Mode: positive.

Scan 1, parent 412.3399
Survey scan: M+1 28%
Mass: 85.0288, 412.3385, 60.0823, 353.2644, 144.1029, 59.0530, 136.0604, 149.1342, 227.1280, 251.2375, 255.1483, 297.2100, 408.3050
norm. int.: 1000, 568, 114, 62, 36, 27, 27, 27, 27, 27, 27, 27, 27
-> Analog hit: CAR 12:0 | [M]+ | delta +68.0626 | +C5H8. Ion formula C24H46NO4+. Treat the relationship as a lead only. It comes off at 2.6 min.
Peaks:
- m/z 60.0823 C3H10N+
- m/z 85.0288 C4H5O2+
- m/z 144.1029 C7H14NO2+
- m/z 149.1342 C11H17+
- m/z 251.2375 C17H31O+

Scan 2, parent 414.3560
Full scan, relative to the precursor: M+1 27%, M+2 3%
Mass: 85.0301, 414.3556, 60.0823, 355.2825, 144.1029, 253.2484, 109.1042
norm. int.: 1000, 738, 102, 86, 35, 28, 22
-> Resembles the [M]+ spectrum of CAR 16:0 (m/z 400.3421); the precursor differs by +CH2. Ion formula C24H48NO4+. Most simply one more CH2 (methylated form or homolog), position undetermined. It comes off at 2.5 min.
Peaks:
- m/z 60.0823 C3H10N+
- m/z 85.0301 C4H5O2+
- m/z 144.1029 C7H14NO2+

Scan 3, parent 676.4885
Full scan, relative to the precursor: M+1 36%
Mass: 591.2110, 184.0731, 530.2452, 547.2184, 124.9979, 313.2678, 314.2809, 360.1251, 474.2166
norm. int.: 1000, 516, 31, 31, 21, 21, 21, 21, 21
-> Level 3: PC 28:1 | C36H70NO8P | [M+H]+. Sum composition; the individual chains are not resolved. It comes off at 2.3 min.
Peaks:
- m/z 184.0731 C5H15NO4P+

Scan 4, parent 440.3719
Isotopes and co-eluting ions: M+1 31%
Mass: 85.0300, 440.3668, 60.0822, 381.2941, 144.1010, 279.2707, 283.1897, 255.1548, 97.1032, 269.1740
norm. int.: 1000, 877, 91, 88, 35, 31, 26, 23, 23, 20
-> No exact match. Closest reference: CAR 14:0 ([M]+ 372.3108), shifted by +68.0626 (+C5H8). Ion formula C26H50NO4+. The scaffold is a hypothesis. It comes off at 2.5 min.
Peaks:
- m/z 60.0822 C3H10N+
- m/z 85.0300 C4H5O2+
- m/z 97.1032 C7H13+
- m/z 279.2707 C19H35O+

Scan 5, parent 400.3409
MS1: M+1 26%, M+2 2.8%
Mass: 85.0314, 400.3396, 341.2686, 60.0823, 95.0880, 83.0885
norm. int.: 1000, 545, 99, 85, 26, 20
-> Lipid CAR 16:0 (C23H45NO4, [M+H]+), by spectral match. Branching and the place of the chain on the backbone are not determined. Belongs to acylcarnitine. It comes off at 2.5 min.
Peaks:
- m/z 60.0823 C3H10N+
- m/z 341.2686 C20H37O4+ (C3H9N lost)

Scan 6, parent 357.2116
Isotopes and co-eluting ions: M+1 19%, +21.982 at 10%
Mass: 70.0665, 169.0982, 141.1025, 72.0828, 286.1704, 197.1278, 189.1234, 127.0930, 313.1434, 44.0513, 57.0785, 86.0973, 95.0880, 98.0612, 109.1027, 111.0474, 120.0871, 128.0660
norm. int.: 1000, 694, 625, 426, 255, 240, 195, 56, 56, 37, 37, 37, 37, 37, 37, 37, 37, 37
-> Likely formula C16H28N4O5 ([M+H]+, ion C16H29N4O5+). Likely class: Polypeptides. Estimated probability 0.94. It comes off at 2.4 min.
Peaks:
- m/z 70.0665 C4H8N+
- m/z 72.0828 C4H10N+
- m/z 141.1025 C7H13N2O+
- m/z 169.0982 C8H13N2O2+
- m/z 189.1234 C8H17N2O3+
- m/z 197.1278 C5H17N4O4+
Ranked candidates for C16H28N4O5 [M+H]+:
- CC(N)C(=O)N1CCCC1C(=O)NC(C(=O)NC(C)C(=O)O)C(C)C (in silico): 19%
- not listed: 81%

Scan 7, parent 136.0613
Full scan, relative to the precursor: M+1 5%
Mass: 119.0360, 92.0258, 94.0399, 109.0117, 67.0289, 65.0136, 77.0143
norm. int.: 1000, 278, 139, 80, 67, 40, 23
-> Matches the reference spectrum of Adenine. Formula C5H5N5, ion [M+H]+, structure Nc1ncnc2[nH]cnc12. (Imidazopyrimidines). It comes off at 2.3 min.
Peaks:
- m/z 65.0136 C3HN2+ (C2H5N3 lost)
- m/z 67.0289 C3H3N2+ (C2H3N3 lost)
- m/z 92.0258 C4H2N3+ (CH4N2 lost)
- m/z 94.0399 C4H4N3+ (CH2N2 lost)
- m/z 119.0360 C5H3N4+ (NH3 lost)

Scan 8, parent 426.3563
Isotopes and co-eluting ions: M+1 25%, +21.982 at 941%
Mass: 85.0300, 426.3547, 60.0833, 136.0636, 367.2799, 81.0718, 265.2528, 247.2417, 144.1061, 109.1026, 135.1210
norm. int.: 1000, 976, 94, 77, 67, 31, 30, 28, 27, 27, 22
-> C25H47NO4, seen as [M+H]+: CAR 18:1. Double-bond position and branching are not determined. Belongs to acylcarnitine. It comes off at 2.5 min.
Peaks:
- m/z 85.0300 C4H5O2+
- m/z 109.1026 C8H13+
- m/z 247.2417 C18H31+
- m/z 265.2528 C18H33O+

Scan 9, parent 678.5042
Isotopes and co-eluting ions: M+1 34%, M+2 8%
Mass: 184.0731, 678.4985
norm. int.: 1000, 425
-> Likely formula C36H72NO8P ([M+H]+, ion C36H73NO8P+). Likely class: Glycerophospholipids. Estimated probability 1.00. It comes off at 2.2 min.
Peaks:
- m/z 184.0731 C5H15NO4P+

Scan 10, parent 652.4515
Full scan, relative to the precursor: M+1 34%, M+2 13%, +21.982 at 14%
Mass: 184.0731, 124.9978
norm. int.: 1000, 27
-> The ion is C33H67NO9P+. Likely class: Glycerophospholipids. Estimated probability 0.99. It comes off at 2.6 min.
Peaks:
- m/z 184.0731 C5H15NO4P+

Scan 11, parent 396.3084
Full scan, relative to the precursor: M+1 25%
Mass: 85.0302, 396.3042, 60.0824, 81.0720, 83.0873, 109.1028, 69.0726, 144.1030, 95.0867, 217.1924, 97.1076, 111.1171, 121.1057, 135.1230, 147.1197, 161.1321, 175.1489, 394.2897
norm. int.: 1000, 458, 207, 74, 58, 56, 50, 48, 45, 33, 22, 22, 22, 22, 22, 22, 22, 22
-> The ion is C23H42NO4+. Likely class: Fatty Acyls. Estimated probability 1.00. It comes off at 2.6 min.
Peaks:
- m/z 60.0824 C3H10N+
- m/z 81.0720 C6H9+
- m/z 83.0873 C6H11+
- m/z 85.0302 C4H5O2+
- m/z 95.0867 C7H11+
- m/z 109.1028 C8H13+
- m/z 144.1030 C7H14NO2+

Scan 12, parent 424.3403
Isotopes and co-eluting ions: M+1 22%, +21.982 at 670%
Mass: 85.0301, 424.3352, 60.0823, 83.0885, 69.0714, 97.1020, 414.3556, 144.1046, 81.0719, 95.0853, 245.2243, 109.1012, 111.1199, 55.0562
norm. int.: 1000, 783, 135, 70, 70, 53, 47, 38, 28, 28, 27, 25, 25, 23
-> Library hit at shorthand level: CAR 18:2 | C25H45NO4 | [M+H]+. Double-bond position and branching are not determined. Belongs to acylcarnitine. It comes off at 2.5 min.
Peaks:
- m/z 55.0562 C4H7+
- m/z 60.0823 C3H10N+
- m/z 69.0714 C5H9+
- m/z 81.0719 C6H9+
- m/z 85.0301 C4H5O2+
- m/z 95.0853 C7H11+
- m/z 97.1020 C7H13+
- m/z 109.1012 C8H13+
- m/z 144.1046 C7H14NO2+

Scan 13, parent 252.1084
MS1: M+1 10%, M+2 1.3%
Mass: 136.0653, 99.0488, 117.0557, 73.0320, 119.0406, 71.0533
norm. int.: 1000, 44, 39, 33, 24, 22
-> Neutral formula C10H13N5O3 ([M+H]+); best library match Deoxyadenosine, SMILES Nc1ncnc2c1ncn2C1CC(O)C(CO)O1. The spectrum does not separate it from 5'-deoxyadenosine (CC1OC(n2cnc3c(N)ncnc32)C(O)C1O). Class: Nucleosides, nucleotides, and analogues / Purine nucleosides. It comes off at 2.3 min.
Peaks:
- m/z 117.0557 C5H9O3+

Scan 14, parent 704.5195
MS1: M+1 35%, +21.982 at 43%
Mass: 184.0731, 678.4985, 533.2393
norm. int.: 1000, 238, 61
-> phosphatidylcholine; PC 30:1; C38H74NO8P; [M+H]+. Sum composition; the individual chains are not resolved. It comes off at 2.2 min.
Peaks:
- m/z 184.0731 C5H15NO4P+

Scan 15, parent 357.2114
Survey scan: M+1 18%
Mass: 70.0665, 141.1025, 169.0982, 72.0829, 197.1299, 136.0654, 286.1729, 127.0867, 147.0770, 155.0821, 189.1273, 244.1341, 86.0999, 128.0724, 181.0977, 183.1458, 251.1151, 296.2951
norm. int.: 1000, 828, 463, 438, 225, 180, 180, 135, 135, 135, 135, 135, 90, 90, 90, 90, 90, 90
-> Likely formula C16H28N4O5 ([M+H]+, ion C16H29N4O5+). Likely class: Polypeptides. Estimated probability 0.93. It comes off at 2.4 min.
Peaks:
- m/z 70.0665 C4H8N+
- m/z 72.0829 C4H10N+
- m/z 127.0867 C6H11N2O+
- m/z 128.0724 C6H10NO2+
- m/z 141.1025 C7H13N2O+
- m/z 147.0770 C5H11N2O3+
- m/z 155.0821 C7H11N2O2+
- m/z 169.0982 C8H13N2O2+
- m/z 181.0977 C9H13N2O2+
- m/z 197.1299 C10H17N2O2+
- m/z 244.1341 C15H18NO2+
Ranked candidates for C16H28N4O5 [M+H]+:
- CC(N)C(=O)N1CCCC1C(=O)NC(C(=O)NC(C)C(=O)O)C(C)C (in silico): 19%
- not listed: 81%

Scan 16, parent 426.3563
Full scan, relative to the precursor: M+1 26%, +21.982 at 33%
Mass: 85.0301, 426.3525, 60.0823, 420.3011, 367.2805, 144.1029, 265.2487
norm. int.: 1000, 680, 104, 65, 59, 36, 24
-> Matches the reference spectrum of CAR 18:1: C25H47NO4, ion [M+H]+. The chain is known only by its carbons and double bonds. Compound class: acylcarnitine. It comes off at 2.6 min.
Peaks:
- m/z 60.0823 C3H10N+
- m/z 85.0301 C4H5O2+
- m/z 144.1029 C7H14NO2+

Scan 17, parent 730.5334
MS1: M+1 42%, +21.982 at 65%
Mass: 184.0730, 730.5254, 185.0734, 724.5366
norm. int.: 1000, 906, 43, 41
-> [M+H]+ of PC 32:2, C40H76NO8P (rule-based lipid annotation). Only the total of carbons and double bonds is known. It comes off at 2.2 min.
Peaks:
- m/z 184.0730 C5H15NO4P+

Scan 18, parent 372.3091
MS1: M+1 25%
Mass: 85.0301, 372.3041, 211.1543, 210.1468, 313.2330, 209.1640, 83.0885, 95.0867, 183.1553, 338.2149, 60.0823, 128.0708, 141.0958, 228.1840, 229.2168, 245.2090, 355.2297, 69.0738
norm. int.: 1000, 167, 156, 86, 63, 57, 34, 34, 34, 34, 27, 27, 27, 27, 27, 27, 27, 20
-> The ion is C21H42NO4+. Likely class: Fatty Acyls. Estimated probability 0.99. It comes off at 2.6 min.
Peaks:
- m/z 85.0301 C4H5O2+

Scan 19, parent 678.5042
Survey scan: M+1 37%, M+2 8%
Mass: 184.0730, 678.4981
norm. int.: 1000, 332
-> Likely formula C36H72NO8P ([M+H]+, ion C36H73NO8P+). Likely class: Glycerophospholipids. Estimated probability 1.00. It comes off at 2.2 min.
Peaks:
- m/z 184.0730 C5H15NO4P+

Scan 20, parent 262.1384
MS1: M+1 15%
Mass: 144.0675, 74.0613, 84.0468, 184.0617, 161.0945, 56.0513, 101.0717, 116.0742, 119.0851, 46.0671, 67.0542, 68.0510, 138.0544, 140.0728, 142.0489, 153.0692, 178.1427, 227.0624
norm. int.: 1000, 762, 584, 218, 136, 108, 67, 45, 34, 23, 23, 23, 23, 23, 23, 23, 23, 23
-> Likely formula C10H19N3O5 ([M+H]+, ion C10H20N3O5+). Likely class: Carboxylic acids and derivatives. Estimated probability 0.93. It comes off at 2.3 min.
Peaks:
- m/z 56.0513 C3H6N+
- m/z 74.0613 C3H8NO+
- m/z 101.0717 C4H9N2O+
- m/z 144.0675 C6H10NO3+
- m/z 161.0945 C6H13N2O3+
- m/z 184.0617 C8H10NO4+ (C2H10N2O lost)
Ranked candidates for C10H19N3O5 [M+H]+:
- COC(=O)C(CCC(N)=O)NC(=O)C(N)C(C)O (in silico): 12%
- not listed: 88%

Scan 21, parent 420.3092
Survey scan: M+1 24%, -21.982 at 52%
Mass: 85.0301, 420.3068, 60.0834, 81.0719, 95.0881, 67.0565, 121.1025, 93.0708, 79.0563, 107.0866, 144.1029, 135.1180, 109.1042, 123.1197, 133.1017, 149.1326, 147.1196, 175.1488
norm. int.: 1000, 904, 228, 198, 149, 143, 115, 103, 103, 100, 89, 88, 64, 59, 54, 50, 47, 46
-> Lipid: CAR 18:4 (C25H41NO4, [M+H]+). It comes off at 2.6 min.
Peaks:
- m/z 79.0563 C6H7+
- m/z 81.0719 C6H9+
- m/z 85.0301 C4H5O2+
- m/z 93.0708 C7H9+
- m/z 107.0866 C8H11+
- m/z 121.1025 C9H13+
- m/z 133.1017 C10H13+
- m/z 135.1180 C10H15+
- m/z 144.1029 C7H14NO2+
- m/z 147.1196 C11H15+
- m/z 149.1326 C11H17+
- m/z 175.1488 C13H19+

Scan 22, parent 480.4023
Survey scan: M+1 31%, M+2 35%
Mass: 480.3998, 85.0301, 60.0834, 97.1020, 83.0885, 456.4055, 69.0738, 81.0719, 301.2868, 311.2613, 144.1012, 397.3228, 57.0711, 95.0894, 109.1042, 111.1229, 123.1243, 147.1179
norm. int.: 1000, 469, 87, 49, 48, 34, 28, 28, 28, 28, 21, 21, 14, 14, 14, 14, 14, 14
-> Lipid: CAR 22:2 (C29H53NO4, [M+H]+). It comes off at 2.4 min.
Peaks:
- m/z 81.0719 C6H9+
- m/z 85.0301 C4H5O2+
- m/z 97.1020 C7H13+
- m/z 311.2613 C19H35O3+

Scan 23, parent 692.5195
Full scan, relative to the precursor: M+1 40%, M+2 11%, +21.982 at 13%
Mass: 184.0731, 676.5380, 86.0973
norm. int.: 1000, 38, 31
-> Fragments are those of a phosphatidylcholine. Mass fits PC 29:0, C37H74NO8P, as [M+H]+. It comes off at 2.3 min.
Peaks:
- m/z 184.0731 C5H15NO4P+

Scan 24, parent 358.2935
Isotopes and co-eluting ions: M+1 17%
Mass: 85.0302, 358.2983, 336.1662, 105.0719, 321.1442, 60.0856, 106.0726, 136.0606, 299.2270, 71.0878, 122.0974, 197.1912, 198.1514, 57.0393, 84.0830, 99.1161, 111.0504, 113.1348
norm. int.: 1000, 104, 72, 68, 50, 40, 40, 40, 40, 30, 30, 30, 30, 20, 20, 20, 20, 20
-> The ion is C20H40NO4+. Likely class: Fatty Acyls. Estimated probability 1.00. It comes off at 2.6 min.
Peaks:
- m/z 85.0302 C4H5O2+
- m/z 105.0719 C8H9+
- m/z 136.0606 C4H10NO4+
- m/z 299.2270 C17H31O4+ (C3H9N lost)
- m/z 358.2983 precursor

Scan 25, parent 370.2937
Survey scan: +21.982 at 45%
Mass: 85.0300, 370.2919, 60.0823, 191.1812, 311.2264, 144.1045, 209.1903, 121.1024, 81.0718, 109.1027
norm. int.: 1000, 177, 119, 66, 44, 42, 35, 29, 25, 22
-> CAR 14:1, C21H39NO4, [M+H]+; acylcarnitine by its class-specific fragments. It comes off at 2.7 min.
Peaks:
- m/z 60.0823 C3H10N+
- m/z 85.0300 C4H5O2+
- m/z 144.1045 C7H14NO2+
- m/z 191.1812 C14H23+
- m/z 311.2264 C18H31O4+ (C3H9N lost)

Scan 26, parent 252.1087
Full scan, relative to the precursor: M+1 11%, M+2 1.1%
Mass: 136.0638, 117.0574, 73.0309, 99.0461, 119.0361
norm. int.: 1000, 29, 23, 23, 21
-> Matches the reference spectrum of Deoxyadenosine. Formula C10H13N5O3, ion [M+H]+, structure Nc1ncnc2c1ncn2C1CC(O)C(CO)O1. Alternative with the same formula: 5'-deoxyadenosine (CC1OC(n2cnc3c(N)ncnc32)C(O)C1O). Compound class: Nucleosides, nucleotides, and analogues > Purine nucleosides. It comes off at 2.3 min.
Peaks:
- m/z 99.0461 C5H7O2+
- m/z 119.0361 C5H3N4+
- m/z 136.0638 C5H6N5+

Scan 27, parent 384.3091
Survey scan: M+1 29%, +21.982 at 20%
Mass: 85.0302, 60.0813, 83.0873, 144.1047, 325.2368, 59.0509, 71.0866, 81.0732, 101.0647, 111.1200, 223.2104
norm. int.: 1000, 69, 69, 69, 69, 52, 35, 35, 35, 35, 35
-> Level 3: CAR 15:1 | C22H41NO4 | [M+H]+. It comes off at 2.6 min.
Peaks:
- m/z 59.0509 C3H7O+
- m/z 60.0813 C3H10N+
- m/z 83.0873 C6H11+
- m/z 85.0302 C4H5O2+
- m/z 325.2368 C19H33O4+ (C3H9N lost)

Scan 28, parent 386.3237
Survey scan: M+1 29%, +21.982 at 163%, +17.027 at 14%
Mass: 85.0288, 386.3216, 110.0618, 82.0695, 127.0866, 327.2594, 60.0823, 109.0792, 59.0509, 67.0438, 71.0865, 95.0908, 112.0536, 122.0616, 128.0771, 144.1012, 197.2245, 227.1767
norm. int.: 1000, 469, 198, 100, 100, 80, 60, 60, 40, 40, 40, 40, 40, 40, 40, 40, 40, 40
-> Lipid: CAR 15:0 (C22H43NO4, [M+H]+). It comes off at 2.6 min.
Peaks:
- m/z 59.0509 C3H7O+
- m/z 60.0823 C3H10N+
- m/z 71.0865 C5H11+
- m/z 85.0288 C4H5O2+
- m/z 110.0618 C6H8NO+
- m/z 122.0616 C7H8NO+

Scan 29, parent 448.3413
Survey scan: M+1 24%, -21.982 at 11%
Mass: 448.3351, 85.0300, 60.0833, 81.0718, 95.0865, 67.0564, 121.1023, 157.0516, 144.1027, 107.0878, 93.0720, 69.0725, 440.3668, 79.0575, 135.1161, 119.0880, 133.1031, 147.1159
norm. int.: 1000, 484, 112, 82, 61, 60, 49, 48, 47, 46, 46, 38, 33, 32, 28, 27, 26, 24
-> CAR 20:4, C27H45NO4, [M+H]+ (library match). The chain is known only by its carbons and double bonds. Class: acylcarnitine. It comes off at 2.5 min.
Peaks:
- m/z 81.0718 C6H9+
- m/z 85.0300 C4H5O2+
- m/z 93.0720 C7H9+
- m/z 95.0865 C7H11+
- m/z 107.0878 C8H11+
- m/z 119.0880 C9H11+
- m/z 121.1023 C9H13+
- m/z 133.1031 C10H13+
- m/z 144.1027 C7H14NO2+
- m/z 157.0516 C7H9O4+

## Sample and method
Sample origin: Haliotis discus hannai
Instrument: ABI Sciex 5600 TripleTOF
Method: positive ion mode, HILIC
Acclimation: 30 °C for 62 days
Material: hepatopancreas
Treatment: 31 °C acute heat for 3 hours
This injection: heat exposure: group H exposure to 31°C for 3hours; chromatography: HILIC; Acquity UPLC BEH Amide (100 x 2.1mm, 1.7µm)
Study: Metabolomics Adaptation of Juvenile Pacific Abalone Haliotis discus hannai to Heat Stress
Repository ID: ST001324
